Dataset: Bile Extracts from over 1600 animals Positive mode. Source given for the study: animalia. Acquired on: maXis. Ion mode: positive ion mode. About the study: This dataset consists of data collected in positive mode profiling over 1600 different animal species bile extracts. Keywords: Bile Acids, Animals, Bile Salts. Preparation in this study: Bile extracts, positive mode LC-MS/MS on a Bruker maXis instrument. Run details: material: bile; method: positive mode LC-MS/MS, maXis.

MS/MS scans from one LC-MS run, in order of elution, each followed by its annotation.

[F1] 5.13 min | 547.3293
123.1214 12
145.1041 12 C8H17S+
159.1237 15
171.1233 11
173.1378 16
199.1511 13 C12H23S+
213.1674 20 C13H25S+
215.1866 13
227.1844 20 C14H27S+
253.1956 47
254.2038 11
255.2135 21 C16H31S+
281.2267 24
295.2422 19
377.3201 48 C25H45S+
378.3270 17
395.3315 100 C25H47OS+
396.3350 32
413.3374 86
414.3437 29
475.2883 20 C28H43O4S+ (loss of H8O4)
544.2742 13
Interpretation: C28H51O8S+; most likely C28H50O8S as [M+H]+. No structure assigned. Likely class: Steroids and steroid derivatives. (p = 0.96)

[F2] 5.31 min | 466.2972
121.1058 19
126.0269 43
135.1220 22
145.1047 14 C8H17S+
147.1211 16 C8H19S+
149.1335 23 C11H17+
159.1189 11 C9H19S+
161.1332 10 C12H17+
163.1487 20 C12H19+
175.1536 15
177.1345 21
184.0782 100 C9H14NOS+
187.1512 21 C11H23S+
199.1557 11
201.1641 22 C15H21+
208.0659 16
215.1819 21 C13H27S+
241.1901 11
323.2746 24
324.2744 13 C20H38NS+
341.2872 25 C21H41OS+
464.2712 11
Interpretation: [M+H-H2O]+ of C26H45NO5S: Taurolithocholic acid, CC(CCC(=O)NCCS(=O)(=O)O)C1CCC2C3CCC4CC(O)CCC4(C)C3CCC12C, or an isomer much like it. Likely class: Steroids and steroid derivatives. (p = 0.95).
Possible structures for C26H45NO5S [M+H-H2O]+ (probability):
0.21 Taurolithocholic acid, CC(CCC(=O)NCCS(=O)(=O)O)C1CCC2C3CCC4CC(O)CCC4(C)C3CCC12C
0.79 other

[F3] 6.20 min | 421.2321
123.1236 5
126.0331 6
141.0939 14
146.1098 5
146.9329 6
146.9850 98 C4H4O4P+
147.0552 6
147.9856 6
151.1179 6
169.0962 5
169.1216 5 C10H17O2+
184.0811 7
203.0196 9
203.0444 19 C6H13NaO4P+
221.0553 84
261.1057 5
321.1403 100 C12H27NaO6P+
322.1405 14
323.1605 7
361.2217 6
419.2458 6
421.2288 87 C18H39NaO7P+ precursor
Interpretation: C18H39NaO7P+; most likely C18H39O7P as [M+Na]+. No structure assigned. Likely class: Organic phosphoric acids and derivatives. (p = 0.96).
Possible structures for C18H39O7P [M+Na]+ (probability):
0.17 Tri(butoxyethyl)phosphate, CCCCOCCOP(=O)(OCCOCCCC)OCCOCCCC
0.83 other

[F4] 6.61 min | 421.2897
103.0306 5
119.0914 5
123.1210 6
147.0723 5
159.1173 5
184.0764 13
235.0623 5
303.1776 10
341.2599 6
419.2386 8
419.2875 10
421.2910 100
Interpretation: Not annotated.

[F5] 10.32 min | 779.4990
158.9639 9
181.0480 5 C9H9O4+
184.0818 6
205.0506 7 C11H9O4+
225.0582 5
227.0915 14 C11H15O5+
255.1053 6
493.3071 6
519.3341 5
521.3245 5
525.3218 7
643.3475 5
643.4200 10 C37H65KO4P+
643.5258 100
644.5214 33
645.5145 10
713.5596 7
775.5094 5
775.5927 13
776.5377 9
776.5871 21
777.5593 26
Interpretation: Composition C42H77KO8P+; not identified further. Another ion of the same compound would help confirm this. (p = 0.94)
